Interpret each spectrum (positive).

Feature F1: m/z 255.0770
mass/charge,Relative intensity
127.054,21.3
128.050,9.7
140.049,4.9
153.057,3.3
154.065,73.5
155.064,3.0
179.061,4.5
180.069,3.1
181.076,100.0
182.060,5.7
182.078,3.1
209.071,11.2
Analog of methyl 1-oxo-4-(1H-pyrrol-2-yl)-2H-isoquinoline-3-carboxylate (COC(=O)c1[nH]c(=O)c2ccccc2c1-c1ccc[nH]1); mass difference -14.0157, -CH2. Formula C14H10N2O3, [M+H]+. Most simply one CH2 fewer (demethylated form or lower homolog), position undetermined. The link is tentative. It comes off at 11.4 min.
Peak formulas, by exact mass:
m/z 127.054 C10H7+ (C4H4N2O3 lost)
m/z 128.050 C9H6N+ (C5H5NO3 lost)
m/z 140.049 C10H6N+ (C4H5NO3 lost)
m/z 154.065 C11H8N+ (C3H3NO3 lost)
m/z 179.061 C12H7N2+ (C2H4O3 lost)
m/z 181.076 C12H9N2+ (C2H2O3 lost)
m/z 209.071 C13H9N2O+ (CH2O2 lost)

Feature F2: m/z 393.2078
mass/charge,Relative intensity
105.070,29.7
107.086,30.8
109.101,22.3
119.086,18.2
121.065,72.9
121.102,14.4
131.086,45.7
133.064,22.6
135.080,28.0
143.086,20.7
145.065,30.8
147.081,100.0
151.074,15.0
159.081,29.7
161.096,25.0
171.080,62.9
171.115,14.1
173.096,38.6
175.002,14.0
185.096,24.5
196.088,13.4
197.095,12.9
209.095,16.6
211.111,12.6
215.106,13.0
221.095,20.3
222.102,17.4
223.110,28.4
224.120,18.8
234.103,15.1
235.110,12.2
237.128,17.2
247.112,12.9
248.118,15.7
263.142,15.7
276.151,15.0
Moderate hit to Dexamethasone, CC1CC2C3CCC4=CC(=O)C=CC4(C)C3(F)C(O)CC2(C)C1(O)C(=O)CO; C22H29FO5 as [M+H]+. The formula is firmer than the structure. The isomer CC1CC2C3CC=C4CC(=O)C=CC4(C)C3(F)C(O)CC2(C)C1(O)C(=O)CO fits about as well. Compound class: Lipids and lipid-like molecules / Steroids and steroid derivatives. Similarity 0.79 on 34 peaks. It comes off at 11.5 min.
Peak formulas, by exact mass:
m/z 105.070 C8H9+
m/z 109.101 C8H13+
m/z 121.065 C8H9O+
m/z 131.086 C10H11+
m/z 135.080 C9H11O+
m/z 145.065 C10H9O+
m/z 161.096 C11H13O+
m/z 171.080 C12H11O+
m/z 173.096 C12H13O+
m/z 185.096 C13H13O+
m/z 197.095 C14H13O+ (C8H17FO4 lost)
m/z 211.111 C15H15O+ (C7H15FO4 lost)
m/z 224.120 C16H16O+•
m/z 237.128 C14H18FO2+ (C8H12O3 lost)
m/z 263.142 C19H19O+ (C3H11FO4 lost)

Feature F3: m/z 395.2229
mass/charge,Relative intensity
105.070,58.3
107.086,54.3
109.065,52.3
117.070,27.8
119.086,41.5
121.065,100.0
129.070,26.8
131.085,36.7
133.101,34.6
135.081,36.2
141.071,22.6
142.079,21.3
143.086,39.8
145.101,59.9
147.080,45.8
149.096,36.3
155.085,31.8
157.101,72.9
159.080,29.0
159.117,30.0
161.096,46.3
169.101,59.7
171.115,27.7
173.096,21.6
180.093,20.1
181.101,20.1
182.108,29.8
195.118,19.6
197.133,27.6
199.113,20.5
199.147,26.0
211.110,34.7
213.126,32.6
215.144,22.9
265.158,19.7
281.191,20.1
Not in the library, but it fragments like Drospirenone (CC12CCC(=O)C=C1C1CC1C1C2CCC2(C)C1C1CC1C21CCC(=O)O1) offset by +27.9949 = +CO. So [M+H]+ of C25H30O4. The formula is firmer than the structure. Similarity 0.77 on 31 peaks. It comes off at 11.5 min.
Peak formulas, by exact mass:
m/z 105.070 C8H9+
m/z 107.086 C8H11+
m/z 109.065 C7H9O+
m/z 117.070 C9H9+
m/z 119.086 C9H11+
m/z 121.065 C8H9O+
m/z 129.070 C10H9+
m/z 131.085 C10H11+
m/z 133.101 C10H13+
m/z 135.081 C9H11O+
m/z 143.086 C11H11+
m/z 145.101 C11H13+
m/z 147.080 C10H11O+
m/z 149.096 C10H13O+
m/z 155.085 C12H11+
m/z 157.101 C12H13+
m/z 159.080 C11H11O+
m/z 159.117 C12H15+
m/z 161.096 C11H13O+
m/z 169.101 C13H13+
m/z 173.096 C12H13O+
m/z 181.101 C14H13+
m/z 195.118 C15H15+
m/z 197.133 C15H17+ (C10H14O4 lost)
m/z 199.113 C14H15O+ (C11H16O3 lost)

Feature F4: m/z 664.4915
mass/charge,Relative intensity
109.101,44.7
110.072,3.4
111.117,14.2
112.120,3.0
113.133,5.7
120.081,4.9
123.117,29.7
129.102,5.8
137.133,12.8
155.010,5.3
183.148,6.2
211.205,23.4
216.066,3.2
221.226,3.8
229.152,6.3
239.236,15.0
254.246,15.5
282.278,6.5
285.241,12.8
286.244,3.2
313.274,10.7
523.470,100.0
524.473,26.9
PE 30:0, C35H70NO8P, [M+H]+; phosphatidylethanolamine by its class-specific fragments. It comes off at 11.6 min.
Peak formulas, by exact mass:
m/z 109.101 C8H13+
m/z 111.117 C8H15+
m/z 113.133 C8H17+
m/z 120.081 C8H10N+
m/z 123.117 C9H15+
m/z 137.133 C10H17+
m/z 155.010 C3H8O5P+
m/z 211.205 C14H27O+
m/z 239.236 C16H31O+
m/z 313.274 C19H37O3+

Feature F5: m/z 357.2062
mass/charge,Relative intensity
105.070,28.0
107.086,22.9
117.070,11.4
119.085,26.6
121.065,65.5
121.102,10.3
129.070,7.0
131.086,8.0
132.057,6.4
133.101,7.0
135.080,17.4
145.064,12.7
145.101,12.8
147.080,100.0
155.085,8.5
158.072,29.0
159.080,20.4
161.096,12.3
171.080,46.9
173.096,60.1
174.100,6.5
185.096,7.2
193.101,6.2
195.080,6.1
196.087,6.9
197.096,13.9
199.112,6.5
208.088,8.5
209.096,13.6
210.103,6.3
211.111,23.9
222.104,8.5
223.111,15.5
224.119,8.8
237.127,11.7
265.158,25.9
Ion formula C22H29O4+; adduct and structure open. Likely class: Steroids and steroid derivatives. It comes off at 11.7 min.
Peak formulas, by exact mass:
m/z 105.070 C8H9+
m/z 107.086 C8H11+
m/z 117.070 C9H9+
m/z 119.085 C9H11+
m/z 121.065 C8H9O+
m/z 121.102 C9H13+
m/z 129.070 C10H9+
m/z 131.086 C10H11+
m/z 133.101 C10H13+
m/z 135.080 C9H11O+
m/z 145.064 C10H9O+
m/z 145.101 C11H13+
m/z 147.080 C10H11O+
m/z 155.085 C12H11+
m/z 158.072 C11H10O+•
m/z 159.080 C11H11O+ (C11H18O3 lost)
m/z 161.096 C11H13O+ (C11H16O3 lost)
m/z 171.080 C12H11O+ (C10H18O3 lost)
m/z 173.096 C12H13O+ (C10H16O3 lost)
m/z 185.096 C13H13O+ (C9H16O3 lost)
m/z 193.101 C15H13+ (C7H16O4 lost)
m/z 195.080 C14H11O+ (C8H18O3 lost)
m/z 197.096 C14H13O+ (C8H16O3 lost)
m/z 199.112 C14H15O+ (C8H14O3 lost)
m/z 209.096 C15H13O+ (C7H16O3 lost)
m/z 211.111 C15H15O+ (C7H14O3 lost)
m/z 223.111 C16H15O+ (C6H14O3 lost)
m/z 237.127 C17H17O+ (C5H12O3 lost)
m/z 265.158 C19H21O+ (C3H8O3 lost)

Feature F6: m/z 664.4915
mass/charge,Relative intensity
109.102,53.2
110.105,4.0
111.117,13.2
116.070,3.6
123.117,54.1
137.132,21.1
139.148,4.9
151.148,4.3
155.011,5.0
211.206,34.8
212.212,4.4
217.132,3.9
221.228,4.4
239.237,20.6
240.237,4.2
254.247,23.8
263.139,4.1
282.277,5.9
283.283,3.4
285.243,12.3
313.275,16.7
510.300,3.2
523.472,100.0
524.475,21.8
Fragments are those of a phosphatidylethanolamine. Mass fits PE 30:0, C35H70NO8P, as [M+H]+. It comes off at 12.0 min.
Peak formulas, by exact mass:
m/z 109.102 C8H13+
m/z 111.117 C8H15+
m/z 123.117 C9H15+
m/z 137.132 C10H17+
m/z 139.148 C10H19+
m/z 151.148 C11H19+
m/z 155.011 C3H8O5P+
m/z 211.206 C14H27O+
m/z 239.237 C16H31O+
m/z 254.247 C16H32NO+
m/z 285.243 C17H33O3+
m/z 313.275 C19H37O3+
m/z 523.472 C33H63O4+ (C2H8NO4P lost)

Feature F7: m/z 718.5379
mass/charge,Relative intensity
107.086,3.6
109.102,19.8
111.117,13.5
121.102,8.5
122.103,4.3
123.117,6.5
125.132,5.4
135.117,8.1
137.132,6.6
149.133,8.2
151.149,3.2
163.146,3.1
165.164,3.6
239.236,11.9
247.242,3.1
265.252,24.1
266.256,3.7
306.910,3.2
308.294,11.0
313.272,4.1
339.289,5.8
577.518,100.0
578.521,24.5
[M+H]+ of PE 34:1, C39H76NO8P (rule-based lipid annotation). It comes off at 12.6 min.
Peak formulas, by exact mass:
m/z 109.102 C8H13+
m/z 111.117 C8H15+
m/z 121.102 C9H13+
m/z 123.117 C9H15+
m/z 125.132 C9H17+
m/z 135.117 C10H15+
m/z 137.132 C10H17+
m/z 149.133 C11H17+
m/z 239.236 C16H31O+
m/z 265.252 C18H33O+
m/z 339.289 C21H39O3+
m/z 577.518 C37H69O4+ (C2H8NO4P lost)

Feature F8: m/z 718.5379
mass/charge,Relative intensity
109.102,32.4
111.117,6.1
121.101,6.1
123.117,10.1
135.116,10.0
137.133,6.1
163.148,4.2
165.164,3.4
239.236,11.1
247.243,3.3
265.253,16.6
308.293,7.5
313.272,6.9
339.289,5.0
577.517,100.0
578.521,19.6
Fragments are those of a phosphatidylethanolamine. Mass fits PE 34:1, C39H76NO8P, as [M+H]+. It comes off at 13.2 min.
Peak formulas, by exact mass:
m/z 109.102 C8H13+
m/z 111.117 C8H15+
m/z 121.101 C9H13+
m/z 123.117 C9H15+
m/z 135.116 C10H15+
m/z 137.133 C10H17+
m/z 163.148 C12H19+
m/z 239.236 C16H31O+
m/z 265.253 C18H33O+
m/z 339.289 C21H39O3+
m/z 577.517 C37H69O4+ (C2H8NO4P lost)

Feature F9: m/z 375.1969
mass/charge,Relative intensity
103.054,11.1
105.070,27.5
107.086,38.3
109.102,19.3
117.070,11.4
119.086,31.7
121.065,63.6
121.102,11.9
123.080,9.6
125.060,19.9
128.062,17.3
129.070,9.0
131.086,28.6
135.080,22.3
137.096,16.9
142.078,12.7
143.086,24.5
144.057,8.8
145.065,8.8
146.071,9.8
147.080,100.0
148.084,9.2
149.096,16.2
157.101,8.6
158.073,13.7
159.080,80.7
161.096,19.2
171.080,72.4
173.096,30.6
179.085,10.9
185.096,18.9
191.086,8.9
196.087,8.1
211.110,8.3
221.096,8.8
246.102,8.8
Likely formula C22H27FO4 ([M+H]+, ion C22H28FO4+). Likely class: Steroids and steroid derivatives. It comes off at 13.4 min.
Peak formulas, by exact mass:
m/z 103.054 C8H7+
m/z 105.070 C8H9+
m/z 109.102 C8H13+
m/z 117.070 C9H9+
m/z 119.086 C9H11+
m/z 121.065 C8H9O+
m/z 123.080 C8H11O+
m/z 125.060 C7H9O2+
m/z 128.062 C10H8+•
m/z 129.070 C10H9+
m/z 135.080 C9H11O+
m/z 137.096 C9H13O+
m/z 143.086 C11H11+
m/z 147.080 C10H11O+
m/z 149.096 C10H13O+
m/z 157.101 C12H13+
m/z 159.080 C11H11O+
m/z 171.080 C12H11O+
m/z 173.096 C12H13O+
m/z 179.085 C14H11+ (C8H17FO4 lost)

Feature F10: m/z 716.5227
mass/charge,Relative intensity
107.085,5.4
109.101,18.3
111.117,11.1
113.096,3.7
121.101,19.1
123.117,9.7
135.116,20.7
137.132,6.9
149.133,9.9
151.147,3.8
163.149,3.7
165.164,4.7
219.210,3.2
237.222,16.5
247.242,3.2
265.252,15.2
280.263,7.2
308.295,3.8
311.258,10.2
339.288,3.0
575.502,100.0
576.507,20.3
Lipid: PE 34:2 (C39H74NO8P, [M+H]+). It comes off at 13.9 min.
Peak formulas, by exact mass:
m/z 109.101 C8H13+
m/z 111.117 C8H15+
m/z 121.101 C9H13+
m/z 123.117 C9H15+
m/z 135.116 C10H15+
m/z 137.132 C10H17+
m/z 149.133 C11H17+
m/z 165.164 C12H21+
m/z 237.222 C16H29O+
m/z 265.252 C18H33O+
m/z 280.263 C18H34NO+
m/z 311.258 C19H35O3+
m/z 575.502 C37H67O4+ (C2H8NO4P lost)

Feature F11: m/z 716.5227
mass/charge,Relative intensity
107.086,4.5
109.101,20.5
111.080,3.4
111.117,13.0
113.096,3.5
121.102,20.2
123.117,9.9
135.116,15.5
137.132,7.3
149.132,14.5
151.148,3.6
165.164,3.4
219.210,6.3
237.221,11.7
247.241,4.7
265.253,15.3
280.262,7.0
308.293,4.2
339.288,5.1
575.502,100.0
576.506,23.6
Fragments are those of a phosphatidylethanolamine. Mass fits PE 34:2, C39H74NO8P, as [M+H]+. It comes off at 14.4 min.
Peak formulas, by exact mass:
m/z 107.086 C8H11+
m/z 109.101 C8H13+
m/z 111.117 C8H15+
m/z 121.102 C9H13+
m/z 123.117 C9H15+
m/z 135.116 C10H15+
m/z 137.132 C10H17+
m/z 149.132 C11H17+
m/z 219.210 C16H27+
m/z 237.221 C16H29O+
m/z 265.253 C18H33O+
m/z 575.502 C37H67O4+ (C2H8NO4P lost)

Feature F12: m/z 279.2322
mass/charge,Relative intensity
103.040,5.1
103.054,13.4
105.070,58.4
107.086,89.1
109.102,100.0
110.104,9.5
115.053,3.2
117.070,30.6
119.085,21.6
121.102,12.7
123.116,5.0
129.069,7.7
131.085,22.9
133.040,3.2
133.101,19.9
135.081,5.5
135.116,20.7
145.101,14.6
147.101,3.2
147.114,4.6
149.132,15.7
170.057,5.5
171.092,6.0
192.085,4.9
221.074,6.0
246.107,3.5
Ion formula C18H31O2+; adduct and structure open. It comes off at 16.4 min.
Peak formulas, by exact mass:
m/z 103.054 C8H7+ (C10H24O2 lost)
m/z 105.070 C8H9+ (C10H22O2 lost)
m/z 107.086 C8H11+ (C10H20O2 lost)
m/z 109.102 C8H13+ (C10H18O2 lost)
m/z 117.070 C9H9+ (C9H22O2 lost)
m/z 119.085 C9H11+ (C9H20O2 lost)
m/z 121.102 C9H13+ (C9H18O2 lost)
m/z 123.116 C9H15+ (C9H16O2 lost)
m/z 129.069 C10H9+ (C8H22O2 lost)
m/z 131.085 C10H11+ (C8H20O2 lost)
m/z 133.101 C10H13+ (C8H18O2 lost)
m/z 135.081 C9H11O+ (C9H20O lost)
m/z 135.116 C10H15+ (C8H16O2 lost)
m/z 145.101 C11H13+ (C7H18O2 lost)
m/z 149.132 C11H17+ (C7H14O2 lost)

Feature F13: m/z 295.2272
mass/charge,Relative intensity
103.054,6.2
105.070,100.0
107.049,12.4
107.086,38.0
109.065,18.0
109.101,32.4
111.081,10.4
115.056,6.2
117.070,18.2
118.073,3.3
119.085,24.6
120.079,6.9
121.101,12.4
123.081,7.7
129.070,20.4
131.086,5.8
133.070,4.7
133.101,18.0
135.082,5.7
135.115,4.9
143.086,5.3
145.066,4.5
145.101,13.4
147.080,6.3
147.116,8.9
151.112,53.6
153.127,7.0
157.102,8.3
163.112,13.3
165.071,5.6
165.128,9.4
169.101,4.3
Likely formula C18H30O3 ([M+H]+, ion C18H31O3+). It comes off at 17.0 min.
Peak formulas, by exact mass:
m/z 103.054 C8H7+ (C10H24O3 lost)
m/z 105.070 C8H9+ (C10H22O3 lost)
m/z 107.049 C7H7O+ (C11H24O2 lost)
m/z 107.086 C8H11+ (C10H20O3 lost)
m/z 109.065 C7H9O+ (C11H22O2 lost)
m/z 109.101 C8H13+ (C10H18O3 lost)
m/z 111.081 C7H11O+ (C11H20O2 lost)
m/z 117.070 C9H9+ (C9H22O3 lost)
m/z 119.085 C9H11+ (C9H20O3 lost)
m/z 121.101 C9H13+ (C9H18O3 lost)
m/z 123.081 C8H11O+ (C10H20O2 lost)
m/z 129.070 C10H9+ (C8H22O3 lost)
m/z 131.086 C10H11+ (C8H20O3 lost)
m/z 133.101 C10H13+ (C8H18O3 lost)
m/z 143.086 C11H11+ (C7H20O3 lost)
m/z 145.101 C11H13+ (C7H18O3 lost)
m/z 147.080 C10H11O+ (C8H20O2 lost)
m/z 147.116 C11H15+ (C7H16O3 lost)
m/z 151.112 C10H15O+ (C8H16O2 lost)
m/z 153.127 C10H17O+ (C8H14O2 lost)
m/z 157.102 C12H13+ (C6H18O3 lost)
m/z 163.112 C11H15O+ (C7H16O2 lost)
m/z 165.128 C11H17O+ (C7H14O2 lost)

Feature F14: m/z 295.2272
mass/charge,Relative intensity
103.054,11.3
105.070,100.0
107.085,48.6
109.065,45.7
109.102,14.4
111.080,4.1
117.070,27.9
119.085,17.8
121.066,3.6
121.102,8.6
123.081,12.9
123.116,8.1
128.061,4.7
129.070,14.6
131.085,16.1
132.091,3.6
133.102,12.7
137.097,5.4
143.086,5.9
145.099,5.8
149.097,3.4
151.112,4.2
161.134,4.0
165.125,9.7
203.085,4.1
Likely formula C18H30O3 ([M+H]+, ion C18H31O3+). It comes off at 17.4 min.
Peak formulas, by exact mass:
m/z 103.054 C8H7+ (C10H24O3 lost)
m/z 105.070 C8H9+ (C10H22O3 lost)
m/z 107.085 C8H11+ (C10H20O3 lost)
m/z 109.065 C7H9O+ (C11H22O2 lost)
m/z 109.102 C8H13+ (C10H18O3 lost)
m/z 111.080 C7H11O+ (C11H20O2 lost)
m/z 117.070 C9H9+ (C9H22O3 lost)
m/z 119.085 C9H11+ (C9H20O3 lost)
m/z 121.102 C9H13+ (C9H18O3 lost)
m/z 123.081 C8H11O+ (C10H20O2 lost)
m/z 123.116 C9H15+ (C9H16O3 lost)
m/z 129.070 C10H9+ (C8H22O3 lost)
m/z 131.085 C10H11+ (C8H20O3 lost)
m/z 133.102 C10H13+ (C8H18O3 lost)
m/z 137.097 C9H13O+ (C9H18O2 lost)
m/z 143.086 C11H11+ (C7H20O3 lost)
m/z 151.112 C10H15O+ (C8H16O2 lost)

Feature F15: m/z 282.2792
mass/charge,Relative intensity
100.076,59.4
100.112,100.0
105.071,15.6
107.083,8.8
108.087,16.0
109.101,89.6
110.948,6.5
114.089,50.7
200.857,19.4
Ion formula C18H36NO+; adduct and structure open. It comes off at 20.5 min.
Peak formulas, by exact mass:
m/z 100.076 C5H10NO+ (C13H26 lost)
m/z 100.112 C6H14N+ (C12H22O lost)
m/z 109.101 C8H13+ (C10H23NO lost)

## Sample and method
Study organism: Environmental
Mass spectrometer: Agilent 6545 LC/Q-TOF
Treatment: Betamethasone
Medium: GAM medium
Data set: Drug metabolism by the human gut microbiome
Keywords: Human microbiome, drug metabolism
Accession: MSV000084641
